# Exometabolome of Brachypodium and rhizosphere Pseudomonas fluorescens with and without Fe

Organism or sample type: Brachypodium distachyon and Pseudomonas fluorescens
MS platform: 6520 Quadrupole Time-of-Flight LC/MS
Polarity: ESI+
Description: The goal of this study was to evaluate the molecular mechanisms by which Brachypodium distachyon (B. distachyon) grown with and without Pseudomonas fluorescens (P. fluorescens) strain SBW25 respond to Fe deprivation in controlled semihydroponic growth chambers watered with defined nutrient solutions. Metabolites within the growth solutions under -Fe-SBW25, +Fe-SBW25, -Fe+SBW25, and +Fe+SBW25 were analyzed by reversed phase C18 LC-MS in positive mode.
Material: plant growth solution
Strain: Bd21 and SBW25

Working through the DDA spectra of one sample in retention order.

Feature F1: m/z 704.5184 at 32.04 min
563.4986: 100 C36H67O4+ | 83.0844: 41 C6H11+ | 57.0681: 39 | 67.0555: 35 | 564.5026: 34 | 81.0687: 34 C6H9+ | 109.0998: 31 C8H13+ | 138.1345: 30 | 121.1010: 24 C9H13+ | 69.0688: 23 C5H9+ | 95.0856: 23 C7H11+ | 85.0993: 19 | 239.2314: 13 | 125.1295: 13
-> Lipid: PE 33:1 (C38H74NO8P, [M+H]+).

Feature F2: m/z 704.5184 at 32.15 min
563.5015: 100 C36H67O4+ | 57.0700: 75 C4H9+ | 95.0848: 63 C7H11+ | 97.1024: 62 | 109.1000: 50 C8H13+ | 71.0854: 33 C5H11+ | 83.0842: 31 C6H11+ | 55.0532: 29 C4H7+ | 239.2341: 26 C16H31O+ | 313.2708: 24 C19H37O3+ | 99.1185: 20 | 294.2744: 19 | 93.0693: 17 C7H9+ | 135.1162: 16 C10H15+
-> Level 3: PE 33:1 | C38H74NO8P | [M+H]+.

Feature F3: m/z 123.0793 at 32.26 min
79.0533: 100 C6H7+ loss of C2H4O | 54.0327: 51 | 53.0390: 50 C4H5+ loss of C4H6O | 89.0395: 50 | 67.0520: 39 | 52.0293: 35 | 55.9335: 27 | 79.0990: 6 | 53.0688: 5 | 89.0801: 4
-> Ion formula C8H11O+; adduct and structure open.

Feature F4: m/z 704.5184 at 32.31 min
563.4968: 100 C36H67O4+ | 81.0694: 61 C6H9+ | 69.0685: 47 C5H9+ | 95.0839: 46 C7H11+ | 57.0691: 36 C4H9+ | 564.5029: 29 | 71.0848: 28 C5H11+ | 123.1165: 26 C9H15+ | 83.0847: 25 C6H11+ | 85.0998: 25 C6H13+ | 67.0548: 24 | 239.2340: 24 C16H31O+ | 149.1288: 21 | 565.5109: 19 C36H69O4+
-> phosphatidylethanolamine; PE 33:1; C38H74NO8P; [M+H]+. Only the total of carbons and double bonds is known.

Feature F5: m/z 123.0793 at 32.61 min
51.0224: 100 C4H3+ loss of C4H8O | 53.0385: 68 C4H5+ loss of C4H6O | 105.0423: 33 | 52.0307: 32 | 80.0459: 26 | 95.0459: 15 | 51.0524: 6
-> Likely formula C8H10O ([M+H]+, ion C8H11O+).
Candidates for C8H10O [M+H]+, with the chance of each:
3,4-Xylenol, Cc1ccc(O)cc1C (0.39)
oct-7-en-4-ynal, C=CCC#CCCC=O (0.04)
3-prop-2-ynylcyclobutane-1-carbaldehyde, C#CCC1CC(C=O)C1 (0.04)
other (0.53)

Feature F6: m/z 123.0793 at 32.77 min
123.0791: 100 C8H11O+ precursor | 55.0535: 60 C4H7+ loss of C4H4O | 81.0693: 21 C6H9+ loss of C2H2O | 55.0173: 20 C3H3O+ loss of C5H8 | 69.0692: 20 C5H9+ loss of C3H2O | 80.0476: 19 | 83.0586: 19 | 84.0532: 15 | 94.0264: 7 | 55.0852: 4
-> Ion formula C8H11O+; adduct and structure open.

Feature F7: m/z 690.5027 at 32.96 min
549.4836: 100 C35H65O4+ | 97.1000: 75 C7H13+ | 81.0693: 60 C6H9+ | 57.0691: 56 C4H9+ | 71.0846: 45 C5H11+ | 67.0539: 39 C5H7+ | 69.0690: 38 C5H9+ | 151.1462: 38 C11H19+ | 95.0843: 38 C7H11+ | 550.4857: 36 | 280.2612: 35 C18H34NO+ | 551.5061: 30 | 239.2324: 27 | 83.0854: 26 C6H11+
-> Level 3: PE 32:1 | C37H72NO8P | [M+H]+. Only the total of carbons and double bonds is known.

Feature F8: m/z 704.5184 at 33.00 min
563.4984: 100 C36H67O4+ | 95.0856: 59 C7H11+ | 121.0996: 49 C9H13+ | 83.0845: 44 C6H11+ | 564.5062: 40 C32H71NO4P+ | 85.0999: 39 C6H13+ | 239.2333: 32 | 325.2696: 32 C20H37O3+ | 135.1143: 26 | 565.5055: 20 | 125.1292: 14 | 489.3096: 14 | 253.1348: 14 | 107.0833: 13
-> Lipid: PE 33:1 (C38H74NO8P, [M+H]+). Sum composition; the individual chains are not resolved.

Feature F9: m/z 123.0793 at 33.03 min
123.0787: 100 C8H11O+ precursor | 79.0536: 80 C6H7+ loss of C2H4O | 81.0692: 61 C6H9+ loss of C2H2O | 67.0543: 59 C5H7+ loss of C3H4O | 109.0563: 42 | 72.9356: 33 | 74.9372: 32 | 55.0533: 31 C4H7+ loss of C4H4O | 55.9336: 31 | 95.0477: 31 C6H7O+ loss of C2H4 | 68.9423: 30 | 82.0754: 30 | 96.0423: 30 | 107.0488: 30 C7H7O+ loss of CH4
-> Ion formula C8H11O+; adduct and structure open.

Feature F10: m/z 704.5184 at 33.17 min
83.0842: 100 C6H11+ | 563.4987: 98 C36H67O4+ | 95.0849: 93 C7H11+ | 71.0852: 83 C5H11+ | 57.0692: 72 C4H9+ | 81.0690: 56 C6H9+ | 313.2721: 50 C19H37O3+ | 239.2357: 46 C16H31O+ | 69.0684: 42 C5H9+ | 109.1008: 37 C8H13+ | 564.5034: 37 | 294.2779: 36 C19H36NO+ | 107.0840: 32 C8H11+ | 97.1010: 29 C7H13+
-> Lipid: PE 33:1 (C38H74NO8P, [M+H]+).

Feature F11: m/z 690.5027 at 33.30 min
57.0689: 100 C4H9+ | 550.4885: 79 C31H69NO4P+ | 95.0847: 67 C7H11+ | 549.4827: 66 C35H65O4+ | 239.2362: 62 C16H31O+ | 85.1009: 57 C6H13+ | 97.0996: 53 C7H13+ | 71.0854: 43 C5H11+ | 69.0681: 38 | 121.1006: 38 C9H13+ | 137.1302: 37 | 109.0987: 37 | 123.1143: 36 | 111.1160: 35 C8H15+
-> Fragments are those of a phosphatidylethanolamine. Mass fits PE 32:1, C37H72NO8P, as [M+H]+. Sum composition; the individual chains are not resolved.

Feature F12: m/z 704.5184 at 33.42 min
563.4996: 100 C36H67O4+ | 95.0853: 77 C7H11+ | 83.0844: 50 C6H11+ | 564.5005: 42 | 85.1005: 41 C6H13+ | 109.0993: 39 C8H13+ | 294.2766: 32 C19H36NO+ | 71.0849: 31 C5H11+ | 57.0689: 31 C4H9+ | 137.1298: 23 | 69.0686: 20 C5H9+ | 149.1319: 19 C11H17+ | 139.1456: 14 | 81.0669: 13
-> Fragments are those of a phosphatidylethanolamine. Mass fits PE 33:1, C38H74NO8P, as [M+H]+.

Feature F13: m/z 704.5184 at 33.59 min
563.4995: 100 C36H67O4+ | 57.0694: 91 C4H9+ | 95.0843: 58 C7H11+ | 564.5053: 51 C32H71NO4P+ | 71.0858: 51 C5H11+ | 81.0692: 45 C6H9+ | 121.1007: 42 C9H13+ | 85.0994: 32 C6H13+ | 123.1149: 30 C9H15+ | 83.0849: 30 C6H11+ | 111.1143: 28 | 97.1002: 25 C7H13+ | 417.2963: 18 | 109.0986: 17
-> PE 33:1, C38H74NO8P, [M+H]+; phosphatidylethanolamine by its class-specific fragments.

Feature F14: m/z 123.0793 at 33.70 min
77.0384: 100 C6H5+ loss of C2H6O | 79.0547: 63 | 67.0284: 42 | 57.0333: 27 C3H5O+ loss of C5H6 | 100.9703: 13 | 82.9567: 7 | 77.0748: 6 | 88.9047: 6
-> Likely formula C8H10O ([M+H]+, ion C8H11O+).

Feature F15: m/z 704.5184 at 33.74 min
563.5033: 100 | 71.0854: 69 C5H11+ | 69.0686: 63 C5H9+ | 564.5064: 55 C32H71NO4P+ | 95.0858: 55 C7H11+ | 109.1002: 53 C8H13+ | 85.1007: 50 C6H13+ | 57.0685: 50 C4H9+ | 294.2775: 43 C19H36NO+ | 81.0687: 43 C6H9+ | 67.0548: 41 | 97.0996: 34 C7H13+ | 137.1309: 28 C10H17+ | 83.0867: 27
-> [M+H]+ of PE 33:1, C38H74NO8P (rule-based lipid annotation). Sum composition; the individual chains are not resolved.

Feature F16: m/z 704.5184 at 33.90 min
563.4991: 100 C36H67O4+ | 57.0699: 49 C4H9+ | 71.0851: 43 C5H11+ | 109.1009: 37 C8H13+ | 81.0686: 37 C6H9+ | 564.5027: 36 | 69.0705: 35 | 95.0847: 31 C7H11+ | 107.0831: 27 | 67.0548: 24 | 121.1009: 21 C9H13+ | 83.0845: 16 C6H11+ | 111.1166: 15 C8H15+ | 314.2717: 14
-> phosphatidylethanolamine; PE 33:1; C38H74NO8P; [M+H]+.

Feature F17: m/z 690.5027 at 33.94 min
549.4832: 100 C35H65O4+ | 109.1000: 58 C8H13+ | 83.0840: 42 C6H11+ | 85.0998: 38 C6H13+ | 57.0688: 34 C4H9+ | 121.1002: 30 C9H13+ | 551.4993: 30 C35H67O4+ | 71.0852: 30 C5H11+ | 95.0854: 26 C7H11+ | 280.2603: 22 C18H34NO+ | 69.0704: 19 | 111.1127: 15 | 550.4837: 13 | 313.2726: 13 C19H37O3+
-> PE 32:1, C37H72NO8P, [M+H]+; phosphatidylethanolamine by its class-specific fragments. Sum composition; the individual chains are not resolved.

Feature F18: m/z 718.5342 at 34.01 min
577.5151: 100 C37H69O4+ | 578.5185: 41 | 579.5244: 21 | 580.5242: 4
-> Fragments are those of a phosphatidylethanolamine. Mass fits PE 34:1, C39H76NO8P, as [M+H]+.

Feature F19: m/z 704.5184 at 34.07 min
563.5013: 100 C36H67O4+ | 69.0690: 35 C5H9+ | 95.0833: 34 | 564.5005: 27 | 83.0855: 23 C6H11+ | 57.0690: 21 C4H9+ | 109.1013: 19 C8H13+ | 136.1193: 16 | 67.0543: 16 C5H7+ | 81.0675: 15 | 565.5017: 11 | 121.1003: 10 C9H13+ | 85.0996: 9 C6H13+ | 123.1148: 9 C9H15+
-> PE 33:1, C38H74NO8P, [M+H]+; phosphatidylethanolamine by its class-specific fragments.

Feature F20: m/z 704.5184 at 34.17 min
563.4993: 100 C36H67O4+ | 81.0694: 97 C6H9+ | 564.4988: 82 | 121.0995: 82 C9H13+ | 67.0535: 66 C5H7+ | 71.0839: 52 C5H11+ | 97.1011: 49 C7H13+ | 83.0855: 48 C6H11+ | 107.0850: 48 C8H11+ | 55.0535: 42 C4H7+ | 85.1015: 33 C6H13+ | 165.1619: 33 C12H21+ | 149.1307: 32 C11H17+ | 109.1006: 32 C8H13+
-> phosphatidylethanolamine; PE 33:1; C38H74NO8P; [M+H]+. Sum composition; the individual chains are not resolved.

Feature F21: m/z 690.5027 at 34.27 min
549.4859: 100 C35H65O4+ | 550.4854: 76 | 57.0696: 62 C4H9+ | 83.0863: 50 | 71.0859: 50 C5H11+ | 237.2184: 50 C16H29O+ | 95.0835: 44 | 69.0688: 37 C5H9+ | 97.0995: 33 C7H13+ | 109.0993: 30 C8H13+ | 85.1015: 27 C6H13+ | 280.2630: 27 C18H34NO+ | 209.1157: 26 C12H17O3+ | 135.1145: 26
-> Level 3: PE 32:1 | C37H72NO8P | [M+H]+. Only the total of carbons and double bonds is known.

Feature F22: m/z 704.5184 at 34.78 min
563.4983: 100 C36H67O4+ | 57.0700: 99 C4H9+ | 95.0842: 87 C7H11+ | 69.0688: 75 C5H9+ | 109.1002: 48 C8H13+ | 81.0688: 42 C6H9+ | 83.0855: 31 C6H11+ | 239.2332: 30 | 111.1152: 28 C8H15+ | 121.1000: 28 C9H13+ | 294.2767: 24 C19H36NO+ | 71.0490: 20 C4H7O+ | 565.5010: 17 | 313.2765: 17
-> Fragments are those of a phosphatidylethanolamine. Mass fits PE 33:1, C38H74NO8P, as [M+H]+. Sum composition; the individual chains are not resolved.

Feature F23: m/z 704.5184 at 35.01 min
563.4999: 100 C36H67O4+ | 109.1007: 76 C8H13+ | 85.1007: 64 C6H13+ | 95.0842: 63 C7H11+ | 564.5025: 44 | 57.0696: 41 C4H9+ | 69.0694: 40 C5H9+ | 313.2724: 37 C19H37O3+ | 81.0691: 26 C6H9+ | 239.2349: 25 C16H31O+ | 135.1175: 23 | 123.1163: 22 C9H15+ | 71.0848: 22 C5H11+ | 72.0886: 17
-> Fragments are those of a phosphatidylethanolamine. Mass fits PE 33:1, C38H74NO8P, as [M+H]+.

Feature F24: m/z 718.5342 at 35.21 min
577.5120: 100 C37H69O4+ | 97.1004: 88 C7H13+ | 81.0686: 72 C6H9+ | 71.0841: 67 C5H11+ | 83.0846: 63 C6H11+ | 109.1011: 63 C8H13+ | 69.0692: 55 C5H9+ | 88.0761: 54 | 121.1004: 52 C9H13+ | 85.1015: 50 C6H13+ | 137.1303: 49 C10H17+ | 391.3158: 49 C25H43O3+ | 57.0690: 49 C4H9+ | 265.2504: 48 C18H33O+
-> Level 3: PE 34:1 | C39H76NO8P | [M+H]+. Only the total of carbons and double bonds is known.

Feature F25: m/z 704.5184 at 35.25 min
563.4996: 100 C36H67O4+ | 71.0848: 70 C5H11+ | 81.0692: 56 C6H9+ | 564.5013: 46 | 83.0851: 42 C6H11+ | 55.0537: 42 C4H7+ | 67.0538: 36 C5H7+ | 95.0838: 35 C7H11+ | 149.1300: 26 | 294.2781: 25 C19H36NO+ | 85.0993: 25 | 57.0689: 24 C4H9+ | 121.1002: 22 C9H13+ | 177.1613: 21 C13H21+
-> Lipid: PE 33:1 (C38H74NO8P, [M+H]+).

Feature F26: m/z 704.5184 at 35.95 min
563.5002: 100 C36H67O4+ | 294.2780: 61 C19H36NO+ | 95.0836: 56 | 83.0844: 46 C6H11+ | 69.0688: 44 C5H9+ | 97.0995: 41 C7H13+ | 85.0997: 39 C6H13+ | 81.0693: 36 C6H9+ | 239.2342: 35 C16H31O+ | 564.5015: 30 | 251.2336: 29 C17H31O+ | 121.1001: 26 C9H13+ | 123.1167: 25 C9H15+ | 57.0701: 25 C4H9+
-> PE 33:1, C38H74NO8P, [M+H]+; phosphatidylethanolamine by its class-specific fragments. Only the total of carbons and double bonds is known.

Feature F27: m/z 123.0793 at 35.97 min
123.0794: 100 C8H11O+ precursor | 81.0684: 37 C6H9+ loss of C2H2O | 67.0544: 28 C5H7+ loss of C3H4O | 55.0536: 28 C4H7+ loss of C4H4O | 108.0558: 28 C7H8O+• | 111.0305: 15 | 77.0394: 14 | 69.0692: 14 C5H9+ loss of C3H2O | 107.0458: 11 | 93.0683: 9 C7H9+ loss of CH2O | 95.0461: 8 | 109.0468: 4 | 95.0833: 4 | 111.9816: 4
-> Ion formula C8H11O+; adduct and structure open.
Candidates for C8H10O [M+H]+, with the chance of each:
7-methylbicyclo[3.2.0]hept-4-en-6-one, CC1C(=O)C2=CCCC21 (0.30)
1-methyl-3-oxatricyclo[3.2.1.02,4]oct-2(4)-ene, CC12CCC(C1)C1=C2O1 (0.25)
4-methyl-3,4-dihydro-2H-cyclopenta[b]furan, CC1C=CC2=C1CCO2 (0.06)
other (0.39)

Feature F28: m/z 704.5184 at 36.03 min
563.4983: 100 C36H67O4+ | 95.0848: 56 C7H11+ | 83.0846: 54 C6H11+ | 111.1169: 46 C8H15+ | 564.5010: 43 | 81.0690: 42 C6H9+ | 97.1006: 38 C7H13+ | 325.2707: 32 C20H37O3+ | 85.1000: 29 C6H13+ | 71.0851: 27 C5H11+ | 294.2771: 26 C19H36NO+ | 109.0984: 26 | 123.1159: 22 C9H15+ | 57.0692: 22 C4H9+
-> Level 3: PE 33:1 | C38H74NO8P | [M+H]+. Only the total of carbons and double bonds is known.

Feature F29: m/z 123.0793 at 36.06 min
51.0218: 100 C4H3+ loss of C4H8O | 77.0379: 68 C6H5+ loss of C2H6O | 65.0381: 37 C5H5+ loss of C3H6O | 67.0537: 32 C5H7+ loss of C3H4O | 51.0524: 4 | 77.0639: 4
-> Likely formula C8H10O ([M+H]+, ion C8H11O+).

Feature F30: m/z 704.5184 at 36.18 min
563.4998: 100 C36H67O4+ | 109.1009: 55 C8H13+ | 97.1011: 51 C7H13+ | 95.0854: 42 C7H11+ | 85.1002: 40 C6H13+ | 81.0695: 37 C6H9+ | 69.0696: 35 C5H9+ | 57.0683: 26 C4H9+ | 169.0850: 21 C9H13O3+ | 71.0852: 20 C5H11+ | 111.1148: 15 C8H15+ | 565.5070: 14 | 135.1169: 12 | 125.1315: 11 C9H17+
-> Lipid: PE 33:1 (C38H74NO8P, [M+H]+).

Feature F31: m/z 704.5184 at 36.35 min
563.4991: 100 C36H67O4+ | 81.0690: 93 C6H9+ | 57.0694: 84 C4H9+ | 95.0855: 81 C7H11+ | 564.5031: 75 C32H71NO4P+ | 565.5063: 49 | 83.0858: 49 C6H11+ | 71.0841: 48 C5H11+ | 69.0692: 47 C5H9+ | 97.0993: 32 C7H13+ | 67.0543: 31 C5H7+ | 111.1144: 24 | 85.0995: 24 C6H13+ | 233.2223: 20
-> Lipid: PE 33:1 (C38H74NO8P, [M+H]+). Only the total of carbons and double bonds is known.

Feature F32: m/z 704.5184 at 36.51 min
563.4983: 100 C36H67O4+ | 71.0848: 71 C5H11+ | 97.1003: 48 C7H13+ | 83.0842: 47 C6H11+ | 57.0691: 43 C4H9+ | 95.0838: 34 C7H11+ | 294.2758: 33 C19H36NO+ | 564.5040: 33 | 109.1010: 29 C8H13+ | 88.0743: 28 C4H10NO+ | 81.0701: 20 C6H9+ | 239.2327: 19 | 136.1168: 19 | 313.2689: 19
-> phosphatidylethanolamine; PE 33:1; C38H74NO8P; [M+H]+. Only the total of carbons and double bonds is known.

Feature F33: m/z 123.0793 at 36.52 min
123.0799: 100 C8H11O+ precursor | 79.0532: 52 C6H7+ loss of C2H4O | 77.0372: 46 C6H5+ loss of C2H6O | 95.0856: 40 C7H11+ loss of CO | 83.0577: 38 | 55.0538: 31 C4H7+ loss of C4H4O | 69.0352: 23 | 108.0418: 22 | 94.0267: 22 | 67.0553: 21 | 107.0470: 21 | 53.0372: 21 C4H5+ loss of C4H6O | 81.0321: 21 C5H5O+ loss of C3H6 | 55.0176: 21 C3H3O+ loss of C5H8
-> Ion formula C8H11O+; adduct and structure open.
